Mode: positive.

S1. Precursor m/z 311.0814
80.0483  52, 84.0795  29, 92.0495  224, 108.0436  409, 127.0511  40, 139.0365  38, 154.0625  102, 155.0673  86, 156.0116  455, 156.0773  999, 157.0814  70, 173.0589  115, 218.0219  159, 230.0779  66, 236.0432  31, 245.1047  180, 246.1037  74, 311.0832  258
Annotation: Sulfadimethoxine, C12H14N4O4S, [M+H]+, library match (level 2). SMILES COc1cc(NS(=O)(=O)c2ccc(N)cc2)nc(OC)n1 Could also be Sulfadoxine (COc1ncnc(NS(=O)(=O)c2ccc(N)cc2)c1OC). Compound class: Benzene and substituted derivatives. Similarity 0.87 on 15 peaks. It comes off at 3.4 min.
Fragment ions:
  92.0495: C6H6N+
  108.0436: C6H6NO+
  127.0511: C5H7N2O2+ (C7H8N2O2S lost)
  154.0625: C8H10O3+•
  156.0116: C6H6NO2S+ (C6H9N3O2 lost)
  156.0773: C6H10N3O2+ (C6H5NO2S lost)
  218.0219: C6H8N3O4S+ (C6H7N lost)
  245.1047: C12H13N4O2+ (H2O2S lost)
  311.0832: C12H15N4O4S+ precursor

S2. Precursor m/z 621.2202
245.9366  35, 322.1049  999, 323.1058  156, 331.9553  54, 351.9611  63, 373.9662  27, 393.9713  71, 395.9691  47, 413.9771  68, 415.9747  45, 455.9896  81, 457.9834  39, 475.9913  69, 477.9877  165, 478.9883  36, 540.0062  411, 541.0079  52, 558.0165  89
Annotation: Ion C34H34N2NaO8+, likely [2M+Na]+ of C17H17NO4; structure open. This ion alone may not settle the call. Confidence 0.93. It comes off at 4.8 min.
Fragment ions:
  322.1049: C17H17NNaO4+

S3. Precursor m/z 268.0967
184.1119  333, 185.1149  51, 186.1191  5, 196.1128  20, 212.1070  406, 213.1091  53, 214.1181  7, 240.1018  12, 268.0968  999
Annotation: The ion is C16H14NO3+. Confidence 0.99. It comes off at 5.4 min.
Fragment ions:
  184.1119: C13H14N+ (C3O3 lost)
  196.1128: C14H14N+ (C2O3 lost)
  212.1070: C14H14NO+ (C2O2 lost)
  268.0968: C16H14NO3+ precursor

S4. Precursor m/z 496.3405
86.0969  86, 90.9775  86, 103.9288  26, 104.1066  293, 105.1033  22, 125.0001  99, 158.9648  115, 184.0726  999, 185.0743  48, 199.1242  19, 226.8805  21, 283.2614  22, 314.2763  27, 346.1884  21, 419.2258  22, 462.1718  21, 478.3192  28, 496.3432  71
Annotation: lysophosphatidylcholine; LPC 16:0; C24H50NO7P; [M+H]+. It comes off at 6.2 min.
Fragment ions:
  86.0969: C5H12N+
  104.1066: C5H14NO+
  125.0001: C2H6O4P+
  184.0726: C5H15NO4P+
  496.3432: C24H51NO7P+ precursor

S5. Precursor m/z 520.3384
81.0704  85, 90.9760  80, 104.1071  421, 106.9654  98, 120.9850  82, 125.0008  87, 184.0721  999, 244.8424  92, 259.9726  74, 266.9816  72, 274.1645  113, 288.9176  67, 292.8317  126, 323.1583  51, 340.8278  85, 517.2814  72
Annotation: Level 3: LPC 18:2 | C26H50NO7P | [M+H]+. The chain is known only by its carbons and double bonds. It comes off at 6.0 min.
Fragment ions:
  81.0704: C6H9+
  104.1071: C5H14NO+
  184.0721: C9H12O4+•

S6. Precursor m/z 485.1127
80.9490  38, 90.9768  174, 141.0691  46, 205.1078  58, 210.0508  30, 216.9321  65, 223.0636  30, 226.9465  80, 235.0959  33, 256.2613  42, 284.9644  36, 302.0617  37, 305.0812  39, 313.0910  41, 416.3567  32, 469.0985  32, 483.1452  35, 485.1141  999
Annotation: The ion is C23H21F3N2NaO3S+. This ion alone may not settle the call. Confidence 0.95. It comes off at 6.8 min.
Fragment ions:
  223.0636: C12H9FN2Na+
  485.1141: C23H21F3N2NaO3S+ precursor

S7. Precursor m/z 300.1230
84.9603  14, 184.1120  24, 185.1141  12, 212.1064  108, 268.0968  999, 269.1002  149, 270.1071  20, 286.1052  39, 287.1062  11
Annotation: Ion C17H18NO4+, likely [M+H]+ of C17H17NO4; structure open. Class: Coumarins and derivatives. Confidence 1.00. It comes off at 4.8 min.
Fragment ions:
  212.1064: C14H14NO+ (C3H4O3 lost)
  268.0968: C16H14NO3+ (CH4O lost)
Possible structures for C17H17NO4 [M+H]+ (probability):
  COC(=O)c1cc2cc3c4c(c2oc1=O)CCCN4CCC3 (in silico) 0.20
  none of these 0.80

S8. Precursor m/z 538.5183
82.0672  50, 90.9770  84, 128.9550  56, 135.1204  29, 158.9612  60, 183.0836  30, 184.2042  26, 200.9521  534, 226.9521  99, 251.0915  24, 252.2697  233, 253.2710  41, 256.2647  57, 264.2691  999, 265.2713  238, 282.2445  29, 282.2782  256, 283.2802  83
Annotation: Head-group and chain ions give ceramide: Cer 18:1;O2/16:0, C34H67NO3, [M+H]+. It comes off at 6.8 min.
Fragment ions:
  252.2697: C17H34N+
  256.2647: C16H34NO+
  264.2691: C18H34N+
  282.2782: C18H36NO+

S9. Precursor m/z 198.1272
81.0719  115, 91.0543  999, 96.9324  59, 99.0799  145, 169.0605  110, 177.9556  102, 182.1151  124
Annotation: The ion is C14H16N+. Confidence 0.98. It comes off at 7.0 min.
Fragment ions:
  91.0543: C7H7+ (C7H9N lost)

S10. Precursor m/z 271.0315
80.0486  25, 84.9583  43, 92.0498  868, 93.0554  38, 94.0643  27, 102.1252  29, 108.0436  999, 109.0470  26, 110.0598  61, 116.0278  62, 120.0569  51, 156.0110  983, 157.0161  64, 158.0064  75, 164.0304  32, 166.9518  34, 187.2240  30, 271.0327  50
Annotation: [M+H]+, C9H10N4O2S2, Cc1nnc(NS(=O)(=O)c2ccc(N)cc2)s1, sulfamethizole [level 2]. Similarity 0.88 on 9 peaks. It comes off at 2.6 min.
Fragment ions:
  80.0486: C5H6N+ (C4H5N3O2S2 lost)
  92.0498: C6H6N+ (C3H5N3O2S2 lost)
  108.0436: C6H6NO+ (C3H5N3OS2 lost)
  110.0598: C6H8NO+ (C3H3N3OS2 lost)
  116.0278: C3H6N3S+ (C6H5NO2S lost)
  156.0110: C6H6NO2S+ (C3H5N3S lost)
  271.0327: C9H11N4O2S2+ precursor

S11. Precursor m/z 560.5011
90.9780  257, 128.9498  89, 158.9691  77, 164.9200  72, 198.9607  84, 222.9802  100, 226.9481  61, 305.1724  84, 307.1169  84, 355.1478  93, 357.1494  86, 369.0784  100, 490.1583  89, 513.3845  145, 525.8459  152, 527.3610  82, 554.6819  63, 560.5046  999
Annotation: No annotation. It comes off at 6.9 min.

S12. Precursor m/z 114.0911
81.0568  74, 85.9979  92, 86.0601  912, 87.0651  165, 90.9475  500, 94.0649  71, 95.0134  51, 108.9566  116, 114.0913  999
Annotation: The ion is C6H12NO+. Confidence 0.99. It comes off at 2.3 min.
Fragment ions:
  86.0601: C4H8NO+ (C2H4 lost)
  114.0913: C6H12NO+ precursor

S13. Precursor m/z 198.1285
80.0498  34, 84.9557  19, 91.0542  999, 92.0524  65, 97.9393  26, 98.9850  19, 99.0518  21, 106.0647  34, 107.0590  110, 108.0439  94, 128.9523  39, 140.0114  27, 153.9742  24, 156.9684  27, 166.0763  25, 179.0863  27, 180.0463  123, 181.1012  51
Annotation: The ion is C14H16N+. Class: Benzene and substituted derivatives. Confidence 0.98. It comes off at 2.7 min.
Fragment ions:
  91.0542: C7H7+ (C7H9N lost)
  181.1012: C14H13+ (NH3 lost)

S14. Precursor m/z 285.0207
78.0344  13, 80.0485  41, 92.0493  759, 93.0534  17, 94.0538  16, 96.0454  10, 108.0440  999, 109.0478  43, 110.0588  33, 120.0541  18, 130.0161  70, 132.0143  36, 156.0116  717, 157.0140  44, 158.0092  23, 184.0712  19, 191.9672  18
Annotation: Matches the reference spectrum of Sulfachloropyridazine. Formula C10H9ClN4O2S, ion [M+H]+, structure Nc1ccc(S(=O)(=O)Nc2ccc(Cl)nn2)cc1. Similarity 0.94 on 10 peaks. It comes off at 2.9 min.
Fragment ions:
  80.0485: C5H6N+
  92.0493: C6H6N+ (C4H4ClN3O2S lost)
  108.0440: C6H6NO+ (C4H4ClN3OS lost)
  130.0161: C4H5ClN3+ (C6H5NO2S lost)
  156.0116: C6H6NO2S+ (C4H4ClN3 lost)

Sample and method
MS platform: maXis
Study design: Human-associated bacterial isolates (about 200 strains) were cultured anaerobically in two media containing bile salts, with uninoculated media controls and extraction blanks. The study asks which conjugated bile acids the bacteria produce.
Run type: pooled QC
Method: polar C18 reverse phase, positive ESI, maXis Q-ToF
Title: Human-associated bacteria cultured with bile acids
